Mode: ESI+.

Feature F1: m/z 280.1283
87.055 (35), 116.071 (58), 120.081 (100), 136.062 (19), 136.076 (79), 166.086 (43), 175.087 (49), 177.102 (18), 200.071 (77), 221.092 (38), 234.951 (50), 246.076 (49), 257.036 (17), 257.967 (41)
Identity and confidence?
Formula C13H17N3O4, ion [M+H]+. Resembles asparaginyl-phenylalanine (NC(=O)CC(N)C(=O)NC(Cc1ccccc1)C(=O)O) but not peak for peak; possibly an isomer. Compound class: Organic acids and derivatives / Carboxylic acids and derivatives. Retention time: 0.8 min.
Assigned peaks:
- 221.092 = C11H13N2O3+
- 200.071 = C12H10NO2+
- 177.102 = C10H13N2O+
- 175.087 = C10H11N2O+
- 166.086 = C9H12NO2+
- 120.081 = C8H10N+
- 87.055 = C3H7N2O+

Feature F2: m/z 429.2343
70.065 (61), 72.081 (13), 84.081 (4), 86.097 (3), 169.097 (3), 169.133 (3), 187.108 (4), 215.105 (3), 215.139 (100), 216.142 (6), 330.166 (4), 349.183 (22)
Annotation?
Likely formula C19H32N4O7 ([M+H]+, ion C19H33N4O7+). Retention time: 1.1 min.
Candidates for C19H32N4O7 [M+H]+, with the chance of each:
- CC(C)C(N)C(=O)NC(CC(=O)O)C(=O)N1CCCC1C(=O)NC(C(=O)O)C(C)C (in silico): 22%
- none of these: 78%
Assigned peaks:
- 215.139 = C10H19N2O3+
- 72.081 = C4H10N+
- 70.065 = C4H8N+

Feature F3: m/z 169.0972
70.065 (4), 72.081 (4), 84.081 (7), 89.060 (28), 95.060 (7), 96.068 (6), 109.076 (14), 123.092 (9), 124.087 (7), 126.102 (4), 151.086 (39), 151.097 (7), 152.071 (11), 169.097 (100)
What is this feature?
Composition C8H13N2O2+; not identified further. Retention time: 0.4 min.
Assigned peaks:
- 169.097 = precursor
- 152.071 = C8H10NO2+
- 151.086 = C8H11N2O+
- 123.092 = C7H11N2+
- 109.076 = C6H9N2+
- 95.060 = C5H7N2+
- 84.081 = C5H10N+
- 72.081 = C4H10N+
- 70.065 = C4H8N+

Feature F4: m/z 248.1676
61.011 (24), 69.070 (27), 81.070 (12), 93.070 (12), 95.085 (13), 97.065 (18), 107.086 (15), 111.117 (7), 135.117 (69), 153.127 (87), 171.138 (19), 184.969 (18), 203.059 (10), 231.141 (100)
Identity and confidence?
Composition C12H26NO2S+; not identified further. Retention time: 4.4 min.
Assigned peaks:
- 231.141 = C12H23O2S+
- 171.138 = C10H19O2+
- 153.127 = C10H17O+
- 135.117 = C10H15+
- 111.117 = C8H15+
- 107.086 = C8H11+
- 97.065 = C6H9O+
- 95.085 = C7H11+
- 93.070 = C7H9+
- 81.070 = C6H9+
- 69.070 = C5H9+
- 61.011 = C2H5S+

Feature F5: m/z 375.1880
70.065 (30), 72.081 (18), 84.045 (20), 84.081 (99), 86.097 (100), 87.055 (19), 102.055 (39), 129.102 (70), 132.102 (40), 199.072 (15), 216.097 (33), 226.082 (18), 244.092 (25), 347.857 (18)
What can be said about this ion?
Likely formula C15H26N4O7 ([M+H]+, ion C15H27N4O7+). Retention time: 1.0 min.
Candidates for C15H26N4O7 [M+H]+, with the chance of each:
- Asn-Glu-Ile, CCC(C)C(NC(=O)C(CCC(=O)O)NC(=O)C(N)CC(N)=O)C(=O)O: 9%
- Asn-Glu-Leu, CC(C)CC(NC(=O)C(CCC(=O)O)NC(=O)C(N)CC(N)=O)C(=O)O: 6%
- none of these: 85%
Assigned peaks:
- 244.092 = C9H14N3O5+
- 226.082 = C9H12N3O4+
- 216.097 = C8H14N3O4+
- 199.072 = C8H11N2O4+
- 132.102 = C6H14NO2+
- 129.102 = C6H13N2O+
- 102.055 = C4H8NO2+
- 87.055 = C3H7N2O+
- 86.097 = C5H12N+
- 84.081 = C5H10N+
- 84.045 = C4H6NO+
- 72.081 = C4H10N+
- 70.065 = C4H8N+

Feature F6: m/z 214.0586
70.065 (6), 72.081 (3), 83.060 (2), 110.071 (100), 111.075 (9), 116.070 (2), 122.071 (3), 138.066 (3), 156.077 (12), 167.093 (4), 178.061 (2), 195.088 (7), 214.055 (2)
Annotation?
Composition C9H9N3NaO2+; not identified further. Another ion of the same compound would help confirm this. Retention time: 0.3 min.
Assigned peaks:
- 110.071 = C5H8N3+

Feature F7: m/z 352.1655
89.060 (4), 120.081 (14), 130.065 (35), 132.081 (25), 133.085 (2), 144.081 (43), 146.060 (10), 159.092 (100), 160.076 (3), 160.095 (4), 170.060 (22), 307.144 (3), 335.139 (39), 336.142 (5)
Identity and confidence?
Level 2: Trp-Phe | C20H21N3O3 | [M+H]+ | NC(Cc1c[nH]c2ccccc12)C(=O)NC(Cc1ccccc1)C(=O)O. Compound class: Organic acids and derivatives / Carboxylic acids and derivatives. Retention time: 3.3 min.
Assigned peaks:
- 335.139 = C20H19N2O3+
- 307.144 = C19H19N2O2+
- 170.060 = C11H8NO+
- 160.076 = C10H10NO+
- 159.092 = C10H11N2+ tryptophan immonium
- 146.060 = C9H8NO+
- 144.081 = C10H10N+
- 132.081 = C9H10N+ (piece *Cc1c[nH]c2ccccc12)
- 130.065 = C9H8N+ indolylmethyl (quinolinium)
- 120.081 = C8H10N+ phenylalanine immonium

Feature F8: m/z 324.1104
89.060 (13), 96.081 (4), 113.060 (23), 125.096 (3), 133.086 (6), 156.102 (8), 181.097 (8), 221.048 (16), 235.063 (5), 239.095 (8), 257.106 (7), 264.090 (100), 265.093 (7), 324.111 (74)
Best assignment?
Likely formula C15H18ClN3O3 ([M+H]+, ion C15H19ClN3O3+). Retention time: 2.8 min.
Assigned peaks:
- 324.111 = precursor
- 264.090 = C13H15ClN3O+
- 257.106 = C12H18ClN2O2+
- 239.095 = C12H16ClN2O+
- 235.063 = C12H12ClN2O+
- 221.048 = C11H10ClN2O+
- 181.097 = C9H13N2O2+
- 156.102 = C8H14NO2+
- 113.060 = C6H9O2+

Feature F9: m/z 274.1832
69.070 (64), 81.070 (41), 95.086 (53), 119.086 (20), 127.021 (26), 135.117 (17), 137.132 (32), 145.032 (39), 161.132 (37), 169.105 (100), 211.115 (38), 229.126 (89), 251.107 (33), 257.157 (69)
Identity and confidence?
Composition C14H28NO2S+; not identified further. Retention time: 4.8 min.
Assigned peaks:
- 257.157 = C14H25O2S+
- 229.126 = C12H21O2S+
- 211.115 = C12H19OS+
- 169.105 = C10H17S+
- 161.132 = C12H17+
- 145.032 = C6H9O2S+
- 137.132 = C10H17+
- 135.117 = C10H15+
- 127.021 = C6H7OS+
- 119.086 = C9H11+
- 95.086 = C7H11+
- 81.070 = C6H9+
- 69.070 = C5H9+

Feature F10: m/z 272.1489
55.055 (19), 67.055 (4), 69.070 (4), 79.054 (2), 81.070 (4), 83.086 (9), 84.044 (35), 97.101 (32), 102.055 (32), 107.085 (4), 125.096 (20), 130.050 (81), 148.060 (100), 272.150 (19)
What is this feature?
Level 3: related to the [M+H-H2O]+ ion of 3-hydroxylauroyl glutamic acid, CCCCCCCCCC(O)CC(=O)NC(CCC(=O)O)C(=O)O, with -C4H8 (-56.0626 Da). Ion formula C13H22NO5+. Retention time: 3.5 min.
Assigned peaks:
- 272.150 = precursor
- 148.060 = C5H10NO4+
- 130.050 = C5H8NO3+
- 125.096 = C8H13O+
- 107.085 = C8H11+
- 102.055 = C4H8NO2+
- 97.101 = C7H13+
- 84.044 = C4H6NO+
- 83.086 = C6H11+
- 81.070 = C6H9+
- 79.054 = C6H7+
- 69.070 = C5H9+
- 67.055 = C5H7+
- 55.055 = C4H7+

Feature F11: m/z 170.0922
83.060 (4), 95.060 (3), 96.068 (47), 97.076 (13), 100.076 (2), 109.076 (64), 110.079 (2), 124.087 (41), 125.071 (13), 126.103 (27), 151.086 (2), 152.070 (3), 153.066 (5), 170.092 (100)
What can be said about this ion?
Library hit: 3-methylhistidine; C7H11N3O2; [M+H]+; Cn1cncc1CC(N)C(=O)O. Ambiguous: 1-Methyl-L-histidine (Cn1cnc(CC(N)C(=O)O)c1) fits too. Retention time: 0.3 min.
Assigned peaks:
- 170.092 = precursor
- 153.066 = C7H9N2O2+
- 126.103 = C6H12N3+
- 125.071 = C6H9N2O+
- 124.087 = C6H10N3+
- 109.076 = C6H9N2+
- 97.076 = C5H9N2+
- 95.060 = C5H7N2+
- 83.060 = C4H7N2+

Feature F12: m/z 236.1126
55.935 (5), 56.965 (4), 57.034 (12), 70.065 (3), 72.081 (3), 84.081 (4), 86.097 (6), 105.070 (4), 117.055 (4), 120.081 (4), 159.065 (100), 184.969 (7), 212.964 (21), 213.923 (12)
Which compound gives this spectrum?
Composition C9H18NO6+; not identified further. Retention time: 2.9 min.
Candidates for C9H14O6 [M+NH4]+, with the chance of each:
- triacetin, CC(=O)OCC(COC(C)=O)OC(C)=O: 30%
- none of these: 70%
Assigned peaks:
- 159.065 = C7H11O4+
- 120.081 = C8H10N+
- 117.055 = C5H9O3+
- 105.070 = C8H9+
- 86.097 = C5H12N+
- 84.081 = C5H10N+
- 57.034 = C3H5O+

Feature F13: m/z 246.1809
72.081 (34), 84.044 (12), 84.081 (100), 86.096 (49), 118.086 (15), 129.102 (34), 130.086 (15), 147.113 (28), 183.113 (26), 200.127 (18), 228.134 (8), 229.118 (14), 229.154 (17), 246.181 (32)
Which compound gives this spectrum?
Formula C11H23N3O3, ion [M+H]+. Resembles Lysylvaline (CC(C)C(NC(=O)C(N)CCCCN)C(=O)O) but not peak for peak; possibly an isomer. Compound class: Organic acids and derivatives > Carboxylic acids and derivatives. Retention time: 0.4 min.
Assigned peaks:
- 246.181 = precursor
- 229.154 = C11H21N2O3+
- 147.113 = C6H15N2O2+
- 130.086 = C6H12NO2+
- 129.102 = C6H13N2O+
- 86.096 = C5H12N+
- 84.081 = C5H10N+
- 84.044 = C4H6NO+
- 72.081 = C4H10N+

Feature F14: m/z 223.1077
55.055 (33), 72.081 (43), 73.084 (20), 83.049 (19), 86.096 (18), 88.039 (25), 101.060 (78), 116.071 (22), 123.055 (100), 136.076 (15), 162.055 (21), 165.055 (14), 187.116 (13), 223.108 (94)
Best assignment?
Likely formula C11H14N2O3 ([M+H]+, ion C11H15N2O3+). Retention time: 0.4 min.
Assigned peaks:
- 223.108 = precursor
- 165.055 = C9H9O3+
- 162.055 = C9H8NO2+
- 136.076 = C8H10NO+
- 123.055 = C6H7N2O+
- 116.071 = C5H10NO2+
- 101.060 = C5H9O2+
- 88.039 = C3H6NO2+
- 86.096 = C5H12N+
- 83.049 = C5H7O+
- 72.081 = C4H10N+
- 55.055 = C4H7+

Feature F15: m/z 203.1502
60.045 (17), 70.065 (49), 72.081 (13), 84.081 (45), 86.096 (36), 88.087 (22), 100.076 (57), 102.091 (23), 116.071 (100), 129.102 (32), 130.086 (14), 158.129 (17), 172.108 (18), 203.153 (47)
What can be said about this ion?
Likely formula C8H18N4O2 ([M+H]+, ion C8H19N4O2+). Likely class: Carboxylic acids and derivatives. Retention time: 0.3 min.
Candidates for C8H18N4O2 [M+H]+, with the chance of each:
- Symmetric dimethylarginine, CN=C(NC)NCCCC(N)C(=O)O: 20%
- none of these: 80%
Assigned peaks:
- 172.108 = C7H14N3O2+
- 158.129 = C7H16N3O+
- 130.086 = C6H12NO2+
- 129.102 = C6H13N2O+
- 116.071 = C5H10NO2+
- 102.091 = C5H12NO+
- 100.076 = C5H10NO+
- 88.087 = C3H10N3+
- 86.096 = C5H12N+
- 84.081 = C5H10N+
- 72.081 = C4H10N+
- 70.065 = C4H8N+
- 60.045 = C2H6NO+

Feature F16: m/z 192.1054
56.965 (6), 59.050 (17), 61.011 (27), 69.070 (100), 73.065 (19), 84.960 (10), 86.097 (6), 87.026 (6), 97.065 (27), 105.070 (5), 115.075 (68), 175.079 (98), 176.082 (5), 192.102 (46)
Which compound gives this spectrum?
Composition C8H18NO2S+; not identified further. Retention time: 2.0 min.
Assigned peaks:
- 175.079 = C8H15O2S+
- 115.075 = C6H11O2+
- 105.070 = C8H9+
- 97.065 = C6H9O+
- 87.026 = C4H7S+
- 86.097 = C5H12N+
- 73.065 = C4H9O+
- 69.070 = C5H9+
- 61.011 = C2H5S+
- 59.050 = C3H7O+

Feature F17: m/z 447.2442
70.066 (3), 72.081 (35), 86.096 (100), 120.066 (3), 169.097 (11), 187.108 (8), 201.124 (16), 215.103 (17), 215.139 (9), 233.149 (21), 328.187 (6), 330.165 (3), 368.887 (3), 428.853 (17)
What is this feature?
Likely formula C19H34N4O8 ([M+H]+, ion C19H35N4O8+). Retention time: 2.0 min.
Assigned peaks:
- 328.187 = C15H26N3O5+
- 233.149 = C10H21N2O4+
- 215.139 = C10H19N2O3+
- 215.103 = C9H15N2O4+
- 201.124 = C9H17N2O3+
- 187.108 = C8H15N2O3+
- 169.097 = C8H13N2O2+
- 86.096 = C5H12N+
- 72.081 = C4H10N+

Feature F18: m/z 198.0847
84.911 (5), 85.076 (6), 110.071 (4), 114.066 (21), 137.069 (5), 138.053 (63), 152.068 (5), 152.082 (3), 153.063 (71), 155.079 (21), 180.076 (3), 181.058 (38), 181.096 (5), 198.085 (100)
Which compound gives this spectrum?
[M+Na]+ of Citrulline (C6H13N3O3); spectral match. NC(=O)NCCCC(N)C(=O)O. Class: Organic acids and derivatives > Carboxylic acids and derivatives. Retention time: 0.3 min.
Assigned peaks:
- 198.085 = precursor
- 181.058 = C6H10N2NaO3+
- 155.079 = C5H12N2NaO2+
- 153.063 = C5H10N2NaO2+
- 138.053 = C5H9NNaO2+
- 137.069 = C5H10N2NaO+

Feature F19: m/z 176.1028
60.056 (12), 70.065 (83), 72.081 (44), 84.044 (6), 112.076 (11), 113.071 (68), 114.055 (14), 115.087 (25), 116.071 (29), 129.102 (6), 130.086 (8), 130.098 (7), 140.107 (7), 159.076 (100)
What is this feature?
Level 3: C6H13N3O3 | [M+H]+ | Citrulline or isomer | NC(=O)NCCCC(N)C(=O)O. Retention time: 0.3 min.
Assigned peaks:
- 159.076 = C6H11N2O3+
- 130.098 = C5H12N3O+
- 116.071 = C5H10NO2+
- 115.087 = C5H11N2O+
- 114.055 = C5H8NO2+
- 113.071 = C5H9N2O+
- 70.065 = C4H8N+

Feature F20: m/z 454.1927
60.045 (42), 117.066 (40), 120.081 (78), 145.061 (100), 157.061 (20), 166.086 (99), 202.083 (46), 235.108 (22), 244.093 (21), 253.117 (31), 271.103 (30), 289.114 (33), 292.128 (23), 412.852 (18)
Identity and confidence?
Likely formula C19H27N5O8 ([M+H]+, ion C19H28N5O8+). Likely class: Polypeptides. Retention time: 1.1 min.
Assigned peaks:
- 292.128 = C14H18N3O4+
- 289.114 = C10H17N4O6+
- 271.103 = C10H15N4O5+
- 253.117 = C12H17N2O4+
- 244.093 = C9H14N3O5+
- 235.108 = C12H15N2O3+
- 202.083 = C7H12N3O4+
- 166.086 = C9H12NO2+
- 157.061 = C6H9N2O3+
- 145.061 = C5H9N2O3+
- 120.081 = C8H10N+
- 117.066 = C4H9N2O2+
- 60.045 = C2H6NO+

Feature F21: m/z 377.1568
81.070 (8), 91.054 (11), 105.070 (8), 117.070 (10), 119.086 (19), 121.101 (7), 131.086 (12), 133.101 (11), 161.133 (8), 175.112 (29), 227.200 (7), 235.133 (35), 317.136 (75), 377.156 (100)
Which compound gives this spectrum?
Likely formula C18H26O7 ([M+Na]+, ion C18H26NaO7+). Retention time: 4.6 min.
Candidates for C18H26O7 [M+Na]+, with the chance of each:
- CC(=O)OCC(OC(C)=O)C(OC(C)=O)C1CC(C)=C(C)CC1C=O: 33%
- COC(=O)C=CCCCCC1C(OC(C)=O)CC(OC(C)=O)C1C=O: 3%
- COC(=O)CC=C(C)C(C)C1C=CC(OC(C)=O)C(COC(C)=O)O1: 3%
- none of these: 61%
Assigned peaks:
- 377.156 = precursor
- 317.136 = C16H22NaO5+
- 235.133 = C14H19O3+
- 175.112 = C12H15O+
- 161.133 = C12H17+
- 131.086 = C10H11+
- 121.101 = C9H13+
- 119.086 = C9H11+
- 117.070 = C9H9+
- 105.070 = C8H9+
- 91.054 = C7H7+
- 81.070 = C6H9+

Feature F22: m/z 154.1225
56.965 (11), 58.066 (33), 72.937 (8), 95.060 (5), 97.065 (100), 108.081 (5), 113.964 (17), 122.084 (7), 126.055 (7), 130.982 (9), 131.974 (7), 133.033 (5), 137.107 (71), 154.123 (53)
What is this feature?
Composition C9H16NO+; not identified further. Retention time: 0.5 min.
Assigned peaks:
- 154.123 = precursor
- 108.081 = C7H10N+
- 97.065 = C6H9O+
- 58.066 = C3H8N+

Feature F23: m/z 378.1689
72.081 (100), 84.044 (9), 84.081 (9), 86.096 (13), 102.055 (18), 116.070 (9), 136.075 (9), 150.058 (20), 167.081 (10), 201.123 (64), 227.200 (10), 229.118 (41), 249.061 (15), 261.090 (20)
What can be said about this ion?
Likely formula C15H27N3O6S ([M+H]+, ion C15H28N3O6S+). Retention time: 1.0 min.
Candidates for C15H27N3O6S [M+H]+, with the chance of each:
- Val-Glu-Met, CSCCC(NC(=O)C(CCC(=O)O)NC(=O)C(N)C(C)C)C(=O)O: 50%
- none of these: 50%
Assigned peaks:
- 261.090 = C10H17N2O4S+
- 229.118 = C10H17N2O4+
- 227.200 = C14H27O2+
- 201.123 = C9H17N2O3+
- 167.081 = C8H11N2O2+
- 150.058 = C5H12NO2S+
- 136.075 = C8H10NO+
- 116.070 = C5H10NO2+
- 102.055 = C4H8NO2+
- 86.096 = C5H12N+
- 84.081 = C5H10N+
- 84.044 = C4H6NO+
- 72.081 = C4H10N+

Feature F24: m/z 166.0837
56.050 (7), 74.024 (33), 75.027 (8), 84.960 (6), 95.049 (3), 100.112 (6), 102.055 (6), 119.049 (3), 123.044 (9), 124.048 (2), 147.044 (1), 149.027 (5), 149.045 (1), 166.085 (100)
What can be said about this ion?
Likely formula C7H13NO2 ([M+Na]+, ion C7H13NNaO2+). Another ion of the same compound would help confirm this. Retention time: 0.3 min.
Assigned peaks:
- 166.085 = precursor
- 102.055 = C4H8NO2+
- 95.049 = C6H7O+
- 74.024 = C2H4NO2+
- 56.050 = C3H6N+

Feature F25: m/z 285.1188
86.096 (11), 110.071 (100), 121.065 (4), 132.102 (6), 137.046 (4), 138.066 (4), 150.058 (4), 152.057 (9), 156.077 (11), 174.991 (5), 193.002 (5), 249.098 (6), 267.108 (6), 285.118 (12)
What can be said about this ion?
Formula only (level 4): C11H16N4O5, [M+H]+. Retention time: 0.4 min.
Assigned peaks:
- 285.118 = precursor
- 267.108 = C11H15N4O4+
- 249.098 = C11H13N4O3+
- 156.077 = C6H10N3O2+
- 138.066 = C6H8N3O+
- 137.046 = C5H5N4O+
- 132.102 = C6H14NO2+
- 121.065 = C8H9O+
- 110.071 = C5H8N3+
- 86.096 = C5H12N+

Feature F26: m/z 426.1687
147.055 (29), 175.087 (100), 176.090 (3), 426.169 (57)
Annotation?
[M+H]+ of C22H24ClN5O2: Domperidone, Oc1nc2ccccc2n1CCCN1CCC(n2c(O)nc3cc(Cl)ccc32)CC1. Retention time: 3.7 min.
Candidates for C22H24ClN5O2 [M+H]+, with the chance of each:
- Domperidone, Oc1nc2ccccc2n1CCCN1CCC(n2c(O)nc3cc(Cl)ccc32)CC1: 90%
- none of these: 10%
Assigned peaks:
- 426.169 = precursor
- 175.087 = C10H11N2O+ (piece *CCCn1c(O)nc2ccccc21)
- 147.055 = C8H7N2O+ (piece *Cn1c(O)nc2ccccc21)

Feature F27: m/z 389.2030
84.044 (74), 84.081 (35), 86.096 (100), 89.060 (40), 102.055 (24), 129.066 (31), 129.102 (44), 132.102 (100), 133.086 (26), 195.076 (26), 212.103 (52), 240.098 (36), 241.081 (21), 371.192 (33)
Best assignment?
Likely formula C16H28N4O7 ([M+H]+, ion C16H29N4O7+). Likely class: Carboxylic acids and derivatives. Retention time: 1.0 min.
Candidates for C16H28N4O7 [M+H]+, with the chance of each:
- Gln-Glu-Leu, CC(C)CC(NC(=O)C(CCC(=O)O)NC(=O)C(N)CCC(N)=O)C(=O)O: 34%
- Gln-Glu-Ile, CCC(C)C(NC(=O)C(CCC(=O)O)NC(=O)C(N)CCC(N)=O)C(=O)O: 9%
- Glu-Gln-Leu, CC(C)CC(NC(=O)C(CCC(N)=O)NC(=O)C(N)CCC(=O)O)C(=O)O: 8%
- none of these: 49%
Assigned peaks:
- 371.192 = C16H27N4O6+
- 241.081 = C10H13N2O5+
- 240.098 = C10H14N3O4+
- 212.103 = C9H14N3O3+
- 195.076 = C9H11N2O3+
- 132.102 = C6H14NO2+
- 129.102 = C6H13N2O+
- 129.066 = C5H9N2O2+
- 102.055 = C4H8NO2+
- 89.060 = C4H9O2+
- 86.096 = C5H12N+
- 84.081 = C5H10N+
- 84.044 = C4H6NO+

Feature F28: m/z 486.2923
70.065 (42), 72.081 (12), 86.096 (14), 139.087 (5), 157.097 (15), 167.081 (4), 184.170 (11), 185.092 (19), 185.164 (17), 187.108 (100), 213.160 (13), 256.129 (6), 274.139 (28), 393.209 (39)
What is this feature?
Likely formula C22H39N5O7 ([M+H]+, ion C22H40N5O7+). Likely class: Polypeptides. Retention time: 2.0 min.
Candidates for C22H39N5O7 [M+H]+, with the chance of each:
- CC(C)CC(NC(=O)C(N)C(C)C)C(=O)NC(CO)C(=O)N1CCCC1C(=O)NC(C)C(=O)O: 11%
- CCC(C)C(NC(=O)C(N)C(C)C)C(=O)NC(CO)C(=O)N1CCCC1C(=O)NC(C)C(=O)O (in silico): 3%
- none of these: 86%
Assigned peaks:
- 274.139 = C11H20N3O5+
- 256.129 = C11H18N3O4+
- 213.160 = C11H21N2O2+
- 187.108 = C8H15N2O3+
- 185.164 = C10H21N2O+
- 185.092 = C8H13N2O3+
- 184.170 = C11H22NO+
- 167.081 = C8H11N2O2+
- 157.097 = C7H13N2O2+
- 139.087 = C7H11N2O+
- 86.096 = C5H12N+
- 72.081 = C4H10N+
- 70.065 = C4H8N+

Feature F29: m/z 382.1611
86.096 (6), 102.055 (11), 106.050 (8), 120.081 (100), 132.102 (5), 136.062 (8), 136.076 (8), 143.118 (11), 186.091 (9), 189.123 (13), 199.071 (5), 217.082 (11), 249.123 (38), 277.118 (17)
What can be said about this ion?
Likely formula C17H23N3O7 ([M+H]+, ion C17H24N3O7+). Retention time: 0.6 min.
Candidates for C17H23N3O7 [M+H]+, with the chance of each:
- Phe-Glu-Ser, NC(Cc1ccccc1)C(=O)NC(CCC(=O)O)C(=O)NC(CO)C(=O)O: 24%
- Glu-Phe-Ser, NC(CCC(=O)O)C(=O)NC(Cc1ccccc1)C(=O)NC(CO)C(=O)O: 10%
- none of these: 66%
Assigned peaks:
- 277.118 = C14H17N2O4+
- 249.123 = C13H17N2O3+
- 217.082 = C8H13N2O5+
- 199.071 = C8H11N2O4+
- 189.123 = C8H17N2O3+
- 186.091 = C12H12NO+
- 143.118 = C7H15N2O+
- 136.076 = C8H10NO+
- 132.102 = C6H14NO2+
- 120.081 = C8H10N+
- 106.050 = C3H8NO3+
- 102.055 = C4H8NO2+
- 86.096 = C5H12N+

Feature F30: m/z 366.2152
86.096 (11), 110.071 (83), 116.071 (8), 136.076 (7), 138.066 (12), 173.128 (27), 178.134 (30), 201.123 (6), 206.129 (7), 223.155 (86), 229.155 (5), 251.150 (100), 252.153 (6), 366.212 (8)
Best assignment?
Likely formula C17H27N5O4 ([M+H]+, ion C17H28N5O4+). Retention time: 2.6 min.
Candidates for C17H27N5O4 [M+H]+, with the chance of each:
- CC(C)CC(NC(=O)C(N)Cc1cnc[nH]1)C(=O)N1CCCC1C(=O)O: 44%
- CCC(C)C(NC(=O)C(N)Cc1cnc[nH]1)C(=O)N1CCCC1C(=O)O: 16%
- none of these: 40%
Assigned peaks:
- 366.212 = precursor
- 251.150 = C12H19N4O2+
- 229.155 = C11H21N2O3+
- 223.155 = C11H19N4O+
- 206.129 = C11H16N3O+
- 201.123 = C9H17N2O3+
- 178.134 = C10H16N3+
- 173.128 = C8H17N2O2+
- 138.066 = C6H8N3O+
- 136.076 = C8H10NO+
- 116.071 = C5H10NO2+
- 110.071 = C5H8N3+
- 86.096 = C5H12N+

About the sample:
Species: Homo sapiens
Acquired on: Q Exactive
Study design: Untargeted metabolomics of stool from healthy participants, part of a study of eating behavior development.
Material: stool
Method: C18 RP-UHPLC, Q Exactive, positive mode
Clinical group: healthy
Extract: ethanol-water (9:1)
Project: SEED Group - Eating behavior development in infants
Keywords: Metabolomics
Repository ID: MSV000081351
